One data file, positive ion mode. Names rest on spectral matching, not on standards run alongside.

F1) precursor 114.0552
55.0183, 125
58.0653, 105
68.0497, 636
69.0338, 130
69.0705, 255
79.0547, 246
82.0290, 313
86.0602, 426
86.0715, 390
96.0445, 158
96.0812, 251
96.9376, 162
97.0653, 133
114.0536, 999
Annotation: Ion C5H8NO2+, likely [M+H]+ of C5H7NO2; structure open. It comes off at 2.1 min. Energy setting: 32.
Peaks:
- 55.0183 C3H3O+
- 58.0653 C3H8N+
- 68.0497 C4H6N+
- 69.0338 C4H5O+
- 82.0290 C4H4NO+
- 86.0602 C4H8NO+
- 96.0445 C5H6NO+

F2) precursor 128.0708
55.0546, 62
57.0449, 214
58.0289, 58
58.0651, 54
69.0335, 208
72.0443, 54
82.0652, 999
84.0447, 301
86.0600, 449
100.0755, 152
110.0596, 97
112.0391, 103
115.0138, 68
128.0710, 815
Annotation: Ion formula C6H10NO2+; adduct and structure open. It comes off at 2.2 min. Energy setting: 32.
Peaks:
- 55.0546 C4H7+
- 58.0289 C2H4NO+
- 58.0651 C3H8N+
- 69.0335 C4H5O+
- 72.0443 C3H6NO+
- 82.0652 C5H8N+
- 84.0447 C4H6NO+
- 86.0600 C4H8NO+
- 100.0755 C5H10NO+
- 110.0596 C6H8NO+
- 112.0391 C5H6NO2+
- 128.0710 C6H10NO2+ precursor

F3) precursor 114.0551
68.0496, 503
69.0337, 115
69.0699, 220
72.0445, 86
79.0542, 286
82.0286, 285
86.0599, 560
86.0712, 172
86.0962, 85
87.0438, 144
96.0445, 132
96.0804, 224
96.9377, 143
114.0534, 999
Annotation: Ion C5H8NO2+, likely [M+H]+ of C5H7NO2; structure open. It comes off at 2.2 min. Energy setting: 32.
Peaks:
- 68.0496 C4H6N+
- 69.0337 C4H5O+
- 72.0445 C3H6NO+
- 82.0286 C4H4NO+
- 86.0599 C4H8NO+
- 87.0438 C4H7O2+
- 96.0445 C5H6NO+
Ranked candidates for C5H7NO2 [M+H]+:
- N-Methylsuccinimide, CN1C(=O)CCC1=O (0.12)
- something else (0.88)

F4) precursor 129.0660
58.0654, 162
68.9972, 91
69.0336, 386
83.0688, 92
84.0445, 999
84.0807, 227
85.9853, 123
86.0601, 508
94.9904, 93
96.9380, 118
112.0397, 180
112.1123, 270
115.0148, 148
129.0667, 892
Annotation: Tentative: 5,6-dihydro thymine (C5H8N2O2, [M+H]+), CC1CNC(=O)NC1=O, or a close isomer. Class: Organoheterocyclic compounds / Diazines. It comes off at 2.3 min. Energy setting: 32.
Peaks:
- 58.0654 C3H8N+
- 69.0336 C4H5O+
- 84.0445 C4H6NO+
- 86.0601 C4H8NO+
- 112.0397 C5H6NO2+
- 129.0667 C5H9N2O2+ precursor

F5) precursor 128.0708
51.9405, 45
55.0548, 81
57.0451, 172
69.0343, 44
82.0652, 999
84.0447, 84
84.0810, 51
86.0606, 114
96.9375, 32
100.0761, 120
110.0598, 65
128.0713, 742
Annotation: Ion formula C6H10NO2+; adduct and structure open. Class: Carboxylic acids and derivatives. It comes off at 2.3 min. Energy setting: 32.
Peaks:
- 55.0548 C4H7+
- 69.0343 C4H5O+
- 82.0652 C5H8N+
- 84.0447 C4H6NO+
- 84.0810 C5H10N+
- 86.0606 C4H8NO+
- 100.0761 C5H10NO+
- 110.0598 C6H8NO+
- 128.0713 C6H10NO2+ precursor

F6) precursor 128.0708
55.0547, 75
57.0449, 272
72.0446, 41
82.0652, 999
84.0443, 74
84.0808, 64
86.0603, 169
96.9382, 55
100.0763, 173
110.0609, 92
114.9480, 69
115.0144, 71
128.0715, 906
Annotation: Ion formula C6H10NO2+; adduct and structure open. Class: Carboxylic acids and derivatives. It comes off at 2.4 min. Energy setting: 32.
Peaks:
- 55.0547 C4H7+
- 72.0446 C3H6NO+
- 82.0652 C5H8N+
- 84.0443 C4H6NO+
- 84.0808 C5H10N+
- 86.0603 C4H8NO+
- 100.0763 C5H10NO+
- 110.0609 C6H8NO+
- 128.0715 C6H10NO2+ precursor
Ranked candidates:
- 2,3,4,5-tetrahydropyridine-2-carboxylic acid, O=C(O)C1CCCC=N1 as [M+H]+ (0.12)
- O=C(O)C1CCC(O)CN1 as [M+H-H2O]+ (0.06)
- Allysine, NC(CCCC=O)C(=O)O as [M+H-H2O]+ (0.04)
- something else (0.78)

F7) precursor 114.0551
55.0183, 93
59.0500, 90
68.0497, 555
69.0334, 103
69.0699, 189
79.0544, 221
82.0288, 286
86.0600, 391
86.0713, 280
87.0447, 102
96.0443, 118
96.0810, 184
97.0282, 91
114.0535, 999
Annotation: Ion C5H8NO2+, likely [M+H]+ of C5H7NO2; structure open. It comes off at 2.4 min. Energy setting: 32.
Peaks:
- 55.0183 C3H3O+
- 59.0500 C3H7O+
- 68.0497 C4H6N+
- 69.0334 C4H5O+
- 82.0288 C4H4NO+
- 86.0600 C4H8NO+
- 87.0447 C4H7O2+
- 96.0443 C5H6NO+
- 97.0282 C5H5O2+

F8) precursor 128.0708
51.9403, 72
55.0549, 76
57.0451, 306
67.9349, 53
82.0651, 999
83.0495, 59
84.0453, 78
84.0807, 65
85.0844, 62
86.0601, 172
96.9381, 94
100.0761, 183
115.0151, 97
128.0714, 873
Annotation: Ion formula C6H10NO2+; adduct and structure open. Class: Carboxylic acids and derivatives. It comes off at 2.4 min. Energy setting: 32.
Peaks:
- 55.0549 C4H7+
- 82.0651 C5H8N+
- 83.0495 C5H7O+
- 84.0453 C4H6NO+
- 84.0807 C5H10N+
- 86.0601 C4H8NO+
- 100.0761 C5H10NO+
- 128.0714 C6H10NO2+ precursor
Ranked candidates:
- 2,3,4,5-tetrahydropyridine-2-carboxylic acid, O=C(O)C1CCCC=N1 as [M+H]+ (0.12)
- O=C(O)C1CCC(O)CN1 as [M+H-H2O]+ (0.06)
- Allysine, NC(CCCC=O)C(=O)O as [M+H-H2O]+ (0.04)
- something else (0.78)

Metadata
Species: Homo sapiens
Mass spectrometer: Thermo Q Exactive HF-X Orbitrap
Run type: standard
Material: NIST SRM 1950 blood plasma
This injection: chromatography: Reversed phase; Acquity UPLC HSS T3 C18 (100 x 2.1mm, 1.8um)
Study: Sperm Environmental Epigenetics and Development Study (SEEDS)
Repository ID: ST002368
